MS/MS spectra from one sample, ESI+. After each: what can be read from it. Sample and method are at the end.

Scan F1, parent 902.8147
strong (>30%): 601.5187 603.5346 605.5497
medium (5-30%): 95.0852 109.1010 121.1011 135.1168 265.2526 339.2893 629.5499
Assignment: Lipid: TG 54:3 (C57H104O6, [M+NH4]+). tR 28.3 min.
Assigned peaks: 629.5499 C41H73O4+; 605.5497 C39H73O4+; 603.5346 C39H71O4+; 601.5187 C39H69O4+; 339.2893 C21H39O3+; 265.2526 C18H33O+; 135.1168 C10H15+; 121.1011 C9H13+; 109.1010 C8H13+; 95.0852 C7H11+

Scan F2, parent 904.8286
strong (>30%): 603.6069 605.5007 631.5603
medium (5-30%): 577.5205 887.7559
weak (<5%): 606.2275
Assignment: The ion is C57H110NO6+. tR 28.5 min.
Assigned peaks: 605.5007 C37H67NO5+•; 603.6069 C41H79O2+; 577.5205 C37H69O4+

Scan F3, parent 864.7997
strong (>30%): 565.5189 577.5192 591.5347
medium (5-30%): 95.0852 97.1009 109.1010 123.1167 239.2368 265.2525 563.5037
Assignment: Level 3: TG 51:1 | C54H102O6 | [M+NH4]+. tR 28.3 min.
Assigned peaks: 591.5347 C38H71O4+; 577.5192 C37H69O4+; 565.5189 C36H69O4+; 563.5037 C36H67O4+; 265.2525 C18H33O+; 239.2368 C16H31O+; 123.1167 C9H15+; 109.1010 C8H13+; 97.1009 C7H13+; 95.0852 C7H11+

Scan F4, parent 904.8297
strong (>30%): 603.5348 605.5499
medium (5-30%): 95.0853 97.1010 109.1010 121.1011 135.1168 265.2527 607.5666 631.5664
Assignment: Lipid: TG 54:2 (C57H106O6, [M+NH4]+). tR 28.7 min.
Assigned peaks: 631.5664 C41H75O4+; 607.5666 C39H75O4+; 605.5499 C39H73O4+; 603.5348 C39H71O4+; 265.2527 C18H33O+; 135.1168 C10H15+; 121.1011 C9H13+; 109.1010 C8H13+; 97.1010 C7H13+; 95.0853 C7H11+

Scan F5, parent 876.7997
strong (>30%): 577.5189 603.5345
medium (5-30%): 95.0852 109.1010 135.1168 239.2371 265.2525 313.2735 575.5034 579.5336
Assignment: Lipid: TG 52:2 (C55H102O6, [M+NH4]+). tR 28.3 min.
Assigned peaks: 603.5345 C39H71O4+; 579.5336 C37H71O4+; 577.5189 C37H69O4+; 575.5034 C37H67O4+; 313.2735 C19H37O3+; 265.2525 C18H33O+; 239.2371 C16H31O+; 135.1168 C10H15+; 109.1010 C8H13+; 95.0852 C7H11+

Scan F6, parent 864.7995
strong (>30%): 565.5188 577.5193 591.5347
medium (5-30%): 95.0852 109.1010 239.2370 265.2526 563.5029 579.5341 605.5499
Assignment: triacylglycerol; TG 51:1; C54H102O6; [M+NH4]+. tR 28.4 min.
Assigned peaks: 605.5499 C39H73O4+; 591.5347 C38H71O4+; 579.5341 C37H71O4+; 577.5193 C37H69O4+; 565.5188 C36H69O4+; 563.5029 C36H67O4+; 265.2526 C18H33O+; 239.2370 C16H31O+; 109.1010 C8H13+; 95.0852 C7H11+

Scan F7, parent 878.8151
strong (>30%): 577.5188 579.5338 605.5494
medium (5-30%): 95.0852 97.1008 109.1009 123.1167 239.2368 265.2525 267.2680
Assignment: [M+NH4]+ of TG 52:1, C55H104O6 (rule-based lipid annotation). tR 28.7 min.
Assigned peaks: 605.5494 C39H73O4+; 579.5338 C37H71O4+; 577.5188 C37H69O4+; 267.2680 C18H35O+; 265.2525 C18H33O+; 239.2368 C16H31O+; 123.1167 C9H15+; 109.1009 C8H13+; 97.1008 C7H13+; 95.0852 C7H11+

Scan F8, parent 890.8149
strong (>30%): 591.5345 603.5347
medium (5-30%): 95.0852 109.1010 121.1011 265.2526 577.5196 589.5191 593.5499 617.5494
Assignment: Level 3: TG 53:2 | C56H104O6 | [M+NH4]+. tR 28.4 min.
Assigned peaks: 617.5494 C40H73O4+; 603.5347 C39H71O4+; 593.5499 C38H73O4+; 591.5345 C38H71O4+; 589.5191 C38H69O4+; 577.5196 C37H69O4+; 265.2526 C18H33O+; 121.1011 C9H13+; 109.1010 C8H13+; 95.0852 C7H11+

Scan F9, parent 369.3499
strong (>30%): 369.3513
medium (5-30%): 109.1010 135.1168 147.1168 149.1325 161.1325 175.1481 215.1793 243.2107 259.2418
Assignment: The ion is C27H45+. Class: Steroids and steroid derivatives. tR 28.5 min.
Assigned peaks: 369.3513 C27H45+ (precursor); 259.2418 C19H31+; 243.2107 C18H27+; 215.1793 C16H23+; 175.1481 C13H19+; 161.1325 C12H17+; 149.1325 C11H17+; 147.1168 C11H15+; 135.1168 C10H15+; 109.1010 C8H13+

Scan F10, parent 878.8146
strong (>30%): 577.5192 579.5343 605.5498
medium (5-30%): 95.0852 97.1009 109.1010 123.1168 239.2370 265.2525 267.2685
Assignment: Lipid: TG 52:1 (C55H104O6, [M+NH4]+). tR 28.6 min.
Assigned peaks: 605.5498 C39H73O4+; 579.5343 C37H71O4+; 577.5192 C37H69O4+; 267.2685 C18H35O+; 265.2525 C18H33O+; 239.2370 C16H31O+; 123.1168 C9H15+; 109.1010 C8H13+; 97.1009 C7H13+; 95.0852 C7H11+

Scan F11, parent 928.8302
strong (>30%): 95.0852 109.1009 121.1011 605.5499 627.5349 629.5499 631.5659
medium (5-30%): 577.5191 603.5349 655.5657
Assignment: Lipid: TG 56:4 (C59H106O6, [M+NH4]+). tR 28.3 min.
Assigned peaks: 655.5657 C43H75O4+; 631.5659 C41H75O4+; 629.5499 C41H73O4+; 627.5349 C41H71O4+; 605.5499 C39H73O4+; 603.5349 C39H71O4+; 577.5191 C37H69O4+; 121.1011 C9H13+; 109.1009 C8H13+; 95.0852 C7H11+

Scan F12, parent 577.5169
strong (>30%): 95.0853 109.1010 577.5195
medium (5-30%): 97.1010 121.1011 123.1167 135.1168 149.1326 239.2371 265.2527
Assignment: The ion is C37H69O4+. Class: Glycerolipids. tR 28.3 min.
Assigned peaks: 577.5195 C37H69O4+ (precursor); 265.2527 C18H33O+; 239.2371 C16H31O+; 149.1326 C11H17+; 135.1168 C10H15+; 123.1167 C9H15+; 121.1011 C9H13+; 109.1010 C8H13+; 97.1010 C7H13+; 95.0853 C7H11+

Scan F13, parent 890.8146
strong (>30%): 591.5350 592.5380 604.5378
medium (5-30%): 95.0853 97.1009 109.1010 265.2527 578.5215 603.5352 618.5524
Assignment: Level 3: TG 53:2 | C56H104O6 | [M+NH4]+. tR 28.3 min.
Assigned peaks: 603.5352 C39H71O4+; 591.5350 C38H71O4+; 265.2527 C18H33O+; 109.1010 C8H13+; 97.1009 C7H13+; 95.0853 C7H11+

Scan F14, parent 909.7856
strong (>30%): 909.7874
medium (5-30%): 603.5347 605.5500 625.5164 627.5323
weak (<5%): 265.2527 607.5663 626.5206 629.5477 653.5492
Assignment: Ion C57H106NaO6+, likely [M+Na]+ of C57H106O6; structure open. Class: Glycerolipids. tR 28.8 min.
Assigned peaks: 909.7874 C57H106NaO6+ (precursor); 653.5492 C41H74NaO4+; 625.5164 C39H70NaO4+; 607.5663 C39H75O4+; 605.5500 C39H73O4+; 603.5347 C39H71O4+; 265.2527 C18H33O+

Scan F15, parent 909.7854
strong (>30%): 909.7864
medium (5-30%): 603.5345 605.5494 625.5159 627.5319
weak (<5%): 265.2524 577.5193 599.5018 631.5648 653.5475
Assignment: Ion formula probably C57H106NaO6+. tR 28.6 min.
Assigned peaks: 909.7864 C57H106NaO6+ (precursor); 653.5475 C41H74NaO4+; 625.5159 C39H70NaO4+; 603.5345 C39H71O4+; 577.5193 C37H69O4+; 265.2524 C18H33O+

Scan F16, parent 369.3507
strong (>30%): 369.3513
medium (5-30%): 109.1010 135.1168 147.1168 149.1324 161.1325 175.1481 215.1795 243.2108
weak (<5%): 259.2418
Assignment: The ion is C27H45+. tR 28.3 min.
Assigned peaks: 369.3513 C27H45+ (precursor); 259.2418 C19H31+; 243.2108 C18H27+; 215.1795 C16H23+; 175.1481 C13H19+; 161.1325 C12H17+; 149.1324 C11H17+; 147.1168 C11H15+; 135.1168 C10H15+; 109.1010 C8H13+

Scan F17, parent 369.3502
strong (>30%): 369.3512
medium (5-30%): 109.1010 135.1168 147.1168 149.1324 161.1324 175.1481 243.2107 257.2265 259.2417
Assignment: The ion is C27H45+. Class: Steroids and steroid derivatives. tR 28.6 min.
Assigned peaks: 369.3512 C27H45+ (precursor); 259.2417 C19H31+; 257.2265 C19H29+; 243.2107 C18H27+; 175.1481 C13H19+; 161.1324 C12H17+; 149.1324 C11H17+; 147.1168 C11H15+; 135.1168 C10H15+; 109.1010 C8H13+

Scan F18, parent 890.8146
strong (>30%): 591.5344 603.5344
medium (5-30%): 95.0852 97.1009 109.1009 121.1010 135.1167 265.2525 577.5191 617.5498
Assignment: Level 3: TG 53:2 | C56H104O6 | [M+NH4]+. tR 28.3 min.
Assigned peaks: 617.5498 C40H73O4+; 603.5344 C39H71O4+; 591.5344 C38H71O4+; 577.5191 C37H69O4+; 265.2525 C18H33O+; 135.1167 C10H15+; 121.1010 C9H13+; 109.1009 C8H13+; 97.1009 C7H13+; 95.0852 C7H11+

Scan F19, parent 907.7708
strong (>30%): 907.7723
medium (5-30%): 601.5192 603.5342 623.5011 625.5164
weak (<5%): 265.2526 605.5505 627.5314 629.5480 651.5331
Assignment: Ion C57H104NaO6+, likely [M+Na]+ of C57H104O6; structure open. Class: Glycerolipids. tR 28.4 min.
Assigned peaks: 907.7723 C57H104NaO6+ (precursor); 651.5331 C41H72NaO4+; 627.5314 C39H72NaO4+; 623.5011 C39H68NaO4+; 605.5505 C39H73O4+; 601.5192 C39H69O4+; 265.2526 C18H33O+

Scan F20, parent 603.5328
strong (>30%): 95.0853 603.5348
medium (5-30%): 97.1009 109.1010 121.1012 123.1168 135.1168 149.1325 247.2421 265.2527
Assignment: The ion is C39H71O4+. Class: Glycerolipids. tR 28.3 min.
Assigned peaks: 603.5348 C39H71O4+ (precursor); 265.2527 C18H33O+; 247.2421 C18H31+; 149.1325 C11H17+; 135.1168 C10H15+; 123.1168 C9H15+; 121.1012 C9H13+; 109.1010 C8H13+; 97.1009 C7H13+; 95.0853 C7H11+

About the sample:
Acquired on: LTQ Velos ETD
Study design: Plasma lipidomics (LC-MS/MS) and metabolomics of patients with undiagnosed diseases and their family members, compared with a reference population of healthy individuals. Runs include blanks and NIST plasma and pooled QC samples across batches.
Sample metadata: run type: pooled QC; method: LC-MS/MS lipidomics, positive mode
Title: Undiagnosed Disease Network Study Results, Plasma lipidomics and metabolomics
